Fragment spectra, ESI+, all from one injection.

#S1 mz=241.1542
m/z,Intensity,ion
223.144,14.6,C12H19N2O2+ (loss of H2O)
199.144,100.0,C10H19N2O2+ (loss of C2H2O)
182.162,3.1,
182.118,21.8,C10H16NO2+ (loss of C2H5NO)
181.134,44.8,C10H17N2O+ (loss of C2H4O2)
164.151,2.6,
164.107,12.2,C10H14NO+ (loss of C2H7NO2)
142.086,4.6,C7H12NO2+ (loss of C5H9NO)
140.107,33.7,C8H14NO+ (loss of C4H7NO2)
139.123,5.1,C8H15N2+ (loss of C4H6O3)
130.086,6.1,C6H12NO2+ (loss of C6H9NO)
123.080,5.4,C8H11O+ (loss of C4H10N2O2)
122.096,30.2,C8H12N+ (loss of C4H9NO3)
112.076,21.3,C6H10NO+ (loss of C6H11NO2)
111.091,2.6,
ID: C12H21N2O3+; most likely C12H20N2O3 as [M+H]+. No structure assigned. Retention time: 1459 s.

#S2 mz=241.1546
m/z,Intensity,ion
223.144,13.6,C12H19N2O2+ (loss of H2O)
199.144,100.0,C10H19N2O2+ (loss of C2H2O)
182.163,3.4,
182.118,19.8,C10H16NO2+ (loss of C2H5NO)
181.134,44.2,C10H17N2O+ (loss of C2H4O2)
164.152,2.5,
164.107,10.7,C10H14NO+ (loss of C2H7NO2)
142.086,4.2,C7H12NO2+ (loss of C5H9NO)
140.107,33.0,C8H14NO+ (loss of C4H7NO2)
139.123,5.1,C8H15N2+ (loss of C4H6O3)
130.086,6.3,C6H12NO2+ (loss of C6H9NO)
123.080,5.5,C8H11O+ (loss of C4H10N2O2)
122.096,31.1,C8H12N+ (loss of C4H9NO3)
112.076,20.2,C6H10NO+ (loss of C6H11NO2)
111.092,3.3,
ID: Composition C12H21N2O3+; not identified further. Retention time: 1444 s.

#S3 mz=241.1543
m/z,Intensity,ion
223.144,14.6,C12H19N2O2+ (loss of H2O)
199.144,100.0,C10H19N2O2+ (loss of C2H2O)
182.162,3.0,
182.117,18.5,C10H16NO2+ (loss of C2H5NO)
181.133,43.8,C10H17N2O+ (loss of C2H4O2)
164.151,2.5,
164.107,11.5,C10H14NO+ (loss of C2H7NO2)
142.086,4.8,C7H12NO2+ (loss of C5H9NO)
140.107,33.8,C8H14NO+ (loss of C4H7NO2)
139.123,5.9,C8H15N2+ (loss of C4H6O3)
130.086,5.9,C6H12NO2+ (loss of C6H9NO)
123.080,4.7,C8H11O+ (loss of C4H10N2O2)
122.096,29.8,C8H12N+ (loss of C4H9NO3)
112.075,21.6,C6H10NO+ (loss of C6H11NO2)
111.091,2.8,
ID: Composition C12H21N2O3+; not identified further. Retention time: 1444 s.

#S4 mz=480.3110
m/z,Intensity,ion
462.302,48.1,C30H40NO3+ (loss of H2O)
452.318,6.7,C29H42NO3+ (loss of CO)
444.291,11.6,C30H38NO2+ (loss of 2 H2O)
436.286,2.4,
434.307,6.2,C29H40NO2+ (loss of CH2O2)
416.297,2.7,
384.255,6.6,C24H34NO3+ (loss of C6H8O)
370.202,40.0,C22H28NO4+ (loss of C8H14)
366.243,4.3,C24H32NO2+ (loss of C6H10O2)
356.187,100.0,C21H26NO4+ (loss of C9H16)
352.192,2.4,
338.177,6.1,C21H24NO3+ (loss of C9H18O)
330.244,2.9,
328.192,3.0,
320.166,2.1,
310.182,3.4,
228.102,2.4,
ID: Ion formula probably C30H42NO4+. Retention time: 1464 s.

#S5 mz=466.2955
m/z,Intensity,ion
448.285,100.0,C29H38NO3+ (loss of H2O)
438.301,3.3,
430.274,21.6,C29H36NO2+ (loss of 2 H2O)
420.290,2.3,
412.264,2.4,
406.275,5.1,C27H36NO2+ (loss of C2H4O2)
402.279,3.2,
396.217,6.4,C24H30NO4+ (loss of C5H10)
388.264,6.1,C27H34NO+ (loss of C2H6O3)
378.279,6.5,C26H36NO+ (loss of C3H4O3)
378.208,3.6,
376.264,26.2,C26H34NO+ (loss of C3H6O3)
356.186,44.7,C21H26NO4+ (loss of C8H14)
354.172,2.4,
338.175,36.0,C21H24NO3+ (loss of C8H16O)
320.164,4.3,C21H22NO2+ (loss of C8H18O2)
292.170,2.3,
278.155,2.1,
266.154,3.4,
ID: Composition C29H40NO4+; not identified further. Retention time: 1434 s.

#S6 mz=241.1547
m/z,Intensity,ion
223.145,14.5,C12H19N2O2+ (loss of H2O)
199.145,100.0,C10H19N2O2+ (loss of C2H2O)
182.163,2.9,
182.118,22.0,C10H16NO2+ (loss of C2H5NO)
181.134,47.5,C10H17N2O+ (loss of C2H4O2)
164.152,2.3,
164.107,10.4,C10H14NO+ (loss of C2H7NO2)
142.087,4.7,C7H12NO2+ (loss of C5H9NO)
140.107,34.3,C8H14NO+ (loss of C4H7NO2)
139.123,4.9,C8H15N2+ (loss of C4H6O3)
130.087,6.7,C6H12NO2+ (loss of C6H9NO)
123.081,5.5,C8H11O+ (loss of C4H10N2O2)
122.097,30.2,C8H12N+ (loss of C4H9NO3)
112.076,23.7,C6H10NO+ (loss of C6H11NO2)
111.092,2.8,
ID: Composition C12H21N2O3+; not identified further. Retention time: 1452 s.

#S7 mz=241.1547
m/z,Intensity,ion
223.144,12.9,C12H19N2O2+ (loss of H2O)
199.144,100.0,C10H19N2O2+ (loss of C2H2O)
182.162,3.4,
182.118,17.7,C10H16NO2+ (loss of C2H5NO)
181.134,42.5,C10H17N2O+ (loss of C2H4O2)
164.152,3.1,
164.107,10.7,C10H14NO+ (loss of C2H7NO2)
142.086,4.9,C7H12NO2+ (loss of C5H9NO)
140.107,31.2,C8H14NO+ (loss of C4H7NO2)
139.123,5.2,C8H15N2+ (loss of C4H6O3)
130.086,5.0,C6H12NO2+ (loss of C6H9NO)
123.080,5.6,C8H11O+ (loss of C4H10N2O2)
122.096,29.6,C8H12N+ (loss of C4H9NO3)
112.076,21.7,C6H10NO+ (loss of C6H11NO2)
111.092,3.6,
ID: C12H21N2O3+; most likely C12H20N2O3 as [M+H]+. No structure assigned. Retention time: 1430 s.

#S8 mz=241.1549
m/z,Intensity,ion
223.143,11.9,C12H19N2O2+ (loss of H2O)
199.144,100.0,C10H19N2O2+ (loss of C2H2O)
182.162,2.6,
182.117,18.9,C10H16NO2+ (loss of C2H5NO)
181.133,44.6,C10H17N2O+ (loss of C2H4O2)
164.151,2.6,
164.107,9.8,C10H14NO+ (loss of C2H7NO2)
142.086,4.6,C7H12NO2+ (loss of C5H9NO)
140.107,31.7,C8H14NO+ (loss of C4H7NO2)
139.123,4.6,C8H15N2+ (loss of C4H6O3)
130.086,5.2,C6H12NO2+ (loss of C6H9NO)
123.080,5.2,C8H11O+ (loss of C4H10N2O2)
122.096,28.5,C8H12N+ (loss of C4H9NO3)
112.075,19.8,C6H10NO+ (loss of C6H11NO2)
111.091,3.0,
ID: C12H21N2O3+; most likely C12H20N2O3 as [M+H]+. No structure assigned. Retention time: 1443 s.

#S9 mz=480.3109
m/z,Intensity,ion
462.300,43.1,C30H40NO3+ (loss of H2O)
452.316,5.8,C29H42NO3+ (loss of CO)
444.290,10.6,C30H38NO2+ (loss of 2 H2O)
436.282,2.7,
434.305,5.8,C29H40NO2+ (loss of CH2O2)
416.295,2.5,
384.253,5.9,C24H34NO3+ (loss of C6H8O)
370.201,24.3,C22H28NO4+ (loss of C8H14)
366.242,3.9,
356.185,100.0,C21H26NO4+ (loss of C9H16)
338.176,5.8,C21H24NO3+ (loss of C9H18O)
330.243,2.6,
328.191,2.9,
310.180,3.6,
228.102,2.2,
ID: Ion formula probably C30H42NO4+. Retention time: 1464 s.

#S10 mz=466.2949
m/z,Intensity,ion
449.269,5.9,C29H37O4+ (loss of NH3)
448.285,100.0,C29H38NO3+ (loss of H2O)
438.301,6.3,C28H40NO3+ (loss of CO)
431.258,2.2,
430.274,25.2,C29H36NO2+ (loss of 2 H2O)
421.275,2.2,
420.291,5.1,C28H38NO2+ (loss of CH2O2)
413.246,2.2,
412.263,4.3,C29H34NO+ (loss of 3 H2O)
406.275,5.3,C27H36NO2+ (loss of C2H4O2)
404.258,2.5,
402.280,3.6,
396.217,7.0,C24H30NO4+ (loss of C5H10)
388.264,5.4,C27H34NO+ (loss of C2H6O3)
378.279,7.3,C26H36NO+ (loss of C3H4O3)
378.207,3.3,
376.263,15.4,C26H34NO+ (loss of C3H6O3)
368.222,2.1,
356.186,68.1,C21H26NO4+ (loss of C8H14)
338.210,2.3,
338.175,24.7,C21H24NO3+ (loss of C8H16O)
330.241,2.1,
320.162,4.0,C21H22NO2+ (loss of C8H18O2)
292.170,2.3,
286.181,2.6,
284.202,2.4,
266.153,2.7,
ID: Composition C29H40NO4+; not identified further. Retention time: 1441 s.

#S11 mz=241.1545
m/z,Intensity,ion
223.144,13.5,C12H19N2O2+ (loss of H2O)
199.144,100.0,C10H19N2O2+ (loss of C2H2O)
199.117,2.6,
182.162,3.3,
182.117,18.5,C10H16NO2+ (loss of C2H5NO)
181.133,43.4,C10H17N2O+ (loss of C2H4O2)
164.151,2.6,
164.107,10.9,C10H14NO+ (loss of C2H7NO2)
142.086,5.3,C7H12NO2+ (loss of C5H9NO)
140.107,31.2,C8H14NO+ (loss of C4H7NO2)
139.123,4.4,C8H15N2+ (loss of C4H6O3)
130.086,6.5,C6H12NO2+ (loss of C6H9NO)
123.080,4.6,C8H11O+ (loss of C4H10N2O2)
122.096,28.3,C8H12N+ (loss of C4H9NO3)
112.075,22.7,C6H10NO+ (loss of C6H11NO2)
111.091,3.6,
ID: C12H21N2O3+; most likely C12H20N2O3 as [M+H]+. No structure assigned. Retention time: 1465 s.

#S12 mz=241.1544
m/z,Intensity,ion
223.145,13.2,C12H19N2O2+ (loss of H2O)
199.145,100.0,C10H19N2O2+ (loss of C2H2O)
182.163,3.2,
182.118,20.0,C10H16NO2+ (loss of C2H5NO)
181.134,46.9,C10H17N2O+ (loss of C2H4O2)
164.152,2.3,
164.107,11.1,C10H14NO+ (loss of C2H7NO2)
154.124,2.0,
142.087,4.1,C7H12NO2+ (loss of C5H9NO)
140.107,33.6,C8H14NO+ (loss of C4H7NO2)
139.123,5.3,C8H15N2+ (loss of C4H6O3)
130.087,6.8,C6H12NO2+ (loss of C6H9NO)
123.081,5.4,C8H11O+ (loss of C4H10N2O2)
122.097,31.1,C8H12N+ (loss of C4H9NO3)
112.076,22.1,C6H10NO+ (loss of C6H11NO2)
111.092,2.7,
ID: C12H21N2O3+; most likely C12H20N2O3 as [M+H]+. No structure assigned. Retention time: 1437 s.

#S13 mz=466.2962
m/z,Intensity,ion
448.284,100.0,C29H38NO3+ (loss of H2O)
438.300,3.8,
430.273,21.4,C29H36NO2+ (loss of 2 H2O)
420.289,3.0,
412.263,2.7,
406.274,5.0,C27H36NO2+ (loss of C2H4O2)
404.256,2.0,
402.280,2.8,
396.216,6.1,C24H30NO4+ (loss of C5H10)
388.263,5.8,C27H34NO+ (loss of C2H6O3)
378.278,7.0,C26H36NO+ (loss of C3H4O3)
378.208,3.6,
376.263,24.5,C26H34NO+ (loss of C3H6O3)
356.185,45.6,C21H26NO4+ (loss of C8H14)
354.169,2.2,
338.175,37.1,C21H24NO3+ (loss of C8H16O)
320.164,3.8,
266.154,3.4,
ID: Composition C29H40NO4+; not identified further. Retention time: 1435 s.

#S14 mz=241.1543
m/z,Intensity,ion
223.144,13.5,C12H19N2O2+ (loss of H2O)
199.144,100.0,C10H19N2O2+ (loss of C2H2O)
182.162,3.4,
182.118,21.1,C10H16NO2+ (loss of C2H5NO)
181.134,47.0,C10H17N2O+ (loss of C2H4O2)
164.152,2.6,
164.107,12.1,C10H14NO+ (loss of C2H7NO2)
142.086,5.4,C7H12NO2+ (loss of C5H9NO)
140.107,32.5,C8H14NO+ (loss of C4H7NO2)
139.123,5.1,C8H15N2+ (loss of C4H6O3)
130.086,6.4,C6H12NO2+ (loss of C6H9NO)
123.080,5.2,C8H11O+ (loss of C4H10N2O2)
122.096,29.7,C8H12N+ (loss of C4H9NO3)
112.076,23.8,C6H10NO+ (loss of C6H11NO2)
111.091,2.7,
ID: Composition C12H21N2O3+; not identified further. Retention time: 1451 s.

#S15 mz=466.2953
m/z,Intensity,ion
449.269,5.6,C29H37O4+ (loss of NH3)
448.284,100.0,C29H38NO3+ (loss of H2O)
438.301,6.7,C28H40NO3+ (loss of CO)
430.274,26.9,C29H36NO2+ (loss of 2 H2O)
421.273,2.8,
420.288,4.9,C28H38NO2+ (loss of CH2O2)
412.263,4.2,C29H34NO+ (loss of 3 H2O)
406.274,5.2,C27H36NO2+ (loss of C2H4O2)
402.278,3.5,
396.216,7.3,C24H30NO4+ (loss of C5H10)
388.263,4.4,C27H34NO+ (loss of C2H6O3)
378.278,9.0,C26H36NO+ (loss of C3H4O3)
378.209,4.1,
376.263,15.6,C26H34NO+ (loss of C3H6O3)
356.216,2.4,
356.185,67.6,C21H26NO4+ (loss of C8H14)
338.175,23.0,C21H24NO3+ (loss of C8H16O)
330.241,2.3,
320.163,3.5,
286.180,3.1,
284.201,2.5,
266.154,3.0,
ID: Composition C29H40NO4+; not identified further. Retention time: 1442 s.

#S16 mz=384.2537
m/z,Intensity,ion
366.280,3.1,
366.244,66.7,C24H32NO2+ (loss of H2O)
348.232,4.8,C24H30NO+ (loss of 2 H2O)
342.244,15.1,C22H32NO2+ (loss of C2H2O)
340.264,17.9,C23H34NO+ (loss of CO2)
338.249,5.3,C23H32NO+ (loss of CH2O2)
325.245,3.1,
325.217,100.0,C22H29O2+ (loss of C2H5NO)
324.233,21.3,C22H30NO+ (loss of C2H4O2)
307.207,23.1,C22H27O+ (loss of C2H7NO2)
289.933,3.6,
289.197,5.4,C22H25+ (loss of C2H9NO3)
281.227,10.8,C21H29+ (loss of C3H5NO3)
279.211,3.4,
265.196,3.5,
220.169,2.3,
220.133,7.2,C13H18NO2+ (loss of C11H16O)
180.139,3.5,
138.128,2.4,
ID: C24H34NO3+; most likely C24H33NO3 as [M+H]+. No structure assigned. Retention time: 1446 s.

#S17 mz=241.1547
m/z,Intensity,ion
223.143,15.1,C12H19N2O2+ (loss of H2O)
199.144,100.0,C10H19N2O2+ (loss of C2H2O)
182.162,2.9,
182.117,20.3,C10H16NO2+ (loss of C2H5NO)
181.133,47.3,C10H17N2O+ (loss of C2H4O2)
164.107,11.6,C10H14NO+ (loss of C2H7NO2)
142.086,4.8,C7H12NO2+ (loss of C5H9NO)
140.107,35.5,C8H14NO+ (loss of C4H7NO2)
139.123,5.4,C8H15N2+ (loss of C4H6O3)
130.086,6.2,C6H12NO2+ (loss of C6H9NO)
123.080,5.9,C8H11O+ (loss of C4H10N2O2)
122.096,29.8,C8H12N+ (loss of C4H9NO3)
112.075,23.6,C6H10NO+ (loss of C6H11NO2)
111.091,3.3,
ID: Composition C12H21N2O3+; not identified further. Retention time: 1450 s.

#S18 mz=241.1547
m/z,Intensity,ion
223.144,13.6,C12H19N2O2+ (loss of H2O)
199.144,100.0,C10H19N2O2+ (loss of C2H2O)
182.162,3.2,
182.118,19.0,C10H16NO2+ (loss of C2H5NO)
181.134,44.8,C10H17N2O+ (loss of C2H4O2)
164.151,2.6,
164.107,10.7,C10H14NO+ (loss of C2H7NO2)
142.086,4.9,C7H12NO2+ (loss of C5H9NO)
140.107,34.0,C8H14NO+ (loss of C4H7NO2)
139.123,4.9,C8H15N2+ (loss of C4H6O3)
130.086,5.9,C6H12NO2+ (loss of C6H9NO)
123.080,6.0,C8H11O+ (loss of C4H10N2O2)
122.096,31.6,C8H12N+ (loss of C4H9NO3)
112.076,23.6,C6H10NO+ (loss of C6H11NO2)
111.092,3.1,
ID: C12H21N2O3+; most likely C12H20N2O3 as [M+H]+. No structure assigned. Retention time: 1458 s.

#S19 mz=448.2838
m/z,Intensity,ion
431.256,5.2,C29H35O3+ (loss of NH3)
430.274,96.8,C29H36NO2+ (loss of H2O)
420.290,25.6,C28H38NO2+ (loss of CO)
412.263,9.9,C29H34NO+ (loss of 2 H2O)
404.258,8.8,C27H34NO2+ (loss of C2H4O)
402.279,13.0,C28H36NO+ (loss of CH2O2)
388.263,17.3,C27H34NO+ (loss of C2H4O2)
378.206,60.4,C24H28NO3+ (loss of C5H10)
376.263,61.9,C26H34NO+ (loss of C3H4O2)
372.217,14.4,
360.195,3.9,
353.974,4.4,
352.227,3.4,
350.211,14.6,C23H28NO2+ (loss of C6H10O)
338.208,3.8,
338.175,100.0,C21H24NO3+ (loss of C8H14)
336.160,10.7,C21H22NO3+ (loss of C8H16)
326.211,3.3,
322.179,3.0,
320.165,6.9,C21H22NO2+ (loss of C8H16O)
314.249,4.6,C21H32NO+ (loss of C8H6O2)
312.232,6.8,C21H30NO+ (loss of C8H8O2)
300.231,5.3,C20H30NO+ (loss of C9H8O2)
295.205,5.5,C21H27O+ (loss of C8H11NO2)
292.171,3.0,
277.196,3.6,
266.153,4.9,C18H20NO+ (loss of C11H18O2)
152.070,3.8,
ID: Ion formula probably C29H38NO3+. Possibly an in-source product of S13. Retention time: 1438 s.

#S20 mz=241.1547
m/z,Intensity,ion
223.145,13.3,C12H19N2O2+ (loss of H2O)
199.144,100.0,C10H19N2O2+ (loss of C2H2O)
182.162,3.6,
182.118,20.2,C10H16NO2+ (loss of C2H5NO)
181.134,46.3,C10H17N2O+ (loss of C2H4O2)
164.152,2.6,
164.107,10.8,C10H14NO+ (loss of C2H7NO2)
142.086,5.4,C7H12NO2+ (loss of C5H9NO)
140.107,36.6,C8H14NO+ (loss of C4H7NO2)
139.123,5.8,C8H15N2+ (loss of C4H6O3)
130.086,6.9,C6H12NO2+ (loss of C6H9NO)
123.081,5.0,C8H11O+ (loss of C4H10N2O2)
122.097,31.1,C8H12N+ (loss of C4H9NO3)
112.076,23.6,C6H10NO+ (loss of C6H11NO2)
111.092,2.5,
ID: C12H21N2O3+; most likely C12H20N2O3 as [M+H]+. No structure assigned. Retention time: 1459 s.

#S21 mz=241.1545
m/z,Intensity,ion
223.144,14.1,C12H19N2O2+ (loss of H2O)
199.144,100.0,C10H19N2O2+ (loss of C2H2O)
182.162,3.4,
182.117,18.2,C10H16NO2+ (loss of C2H5NO)
181.133,43.5,C10H17N2O+ (loss of C2H4O2)
164.151,2.1,
164.107,11.2,C10H14NO+ (loss of C2H7NO2)
142.086,4.6,C7H12NO2+ (loss of C5H9NO)
140.107,31.9,C8H14NO+ (loss of C4H7NO2)
139.123,4.5,C8H15N2+ (loss of C4H6O3)
130.086,5.4,C6H12NO2+ (loss of C6H9NO)
123.080,5.2,C8H11O+ (loss of C4H10N2O2)
122.096,28.1,C8H12N+ (loss of C4H9NO3)
112.075,21.3,C6H10NO+ (loss of C6H11NO2)
111.091,3.3,
ID: C12H21N2O3+; most likely C12H20N2O3 as [M+H]+. No structure assigned. Retention time: 1437 s.

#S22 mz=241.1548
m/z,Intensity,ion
223.145,13.6,C12H19N2O2+ (loss of H2O)
199.145,100.0,C10H19N2O2+ (loss of C2H2O)
182.163,2.9,
182.118,18.9,C10H16NO2+ (loss of C2H5NO)
181.134,47.3,C10H17N2O+ (loss of C2H4O2)
164.152,2.6,
164.108,11.5,C10H14NO+ (loss of C2H7NO2)
142.087,4.7,C7H12NO2+ (loss of C5H9NO)
140.107,34.0,C8H14NO+ (loss of C4H7NO2)
139.123,4.8,C8H15N2+ (loss of C4H6O3)
130.087,6.8,C6H12NO2+ (loss of C6H9NO)
123.081,5.4,C8H11O+ (loss of C4H10N2O2)
122.097,30.6,C8H12N+ (loss of C4H9NO3)
112.076,22.3,C6H10NO+ (loss of C6H11NO2)
111.092,3.2,
ID: C12H21N2O3+; most likely C12H20N2O3 as [M+H]+. No structure assigned. Retention time: 1436 s.

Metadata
Species: Actinomycetes
Run details: extract: ethyl acetate
Title: T ISH SEVEN STRAIN MODELLING
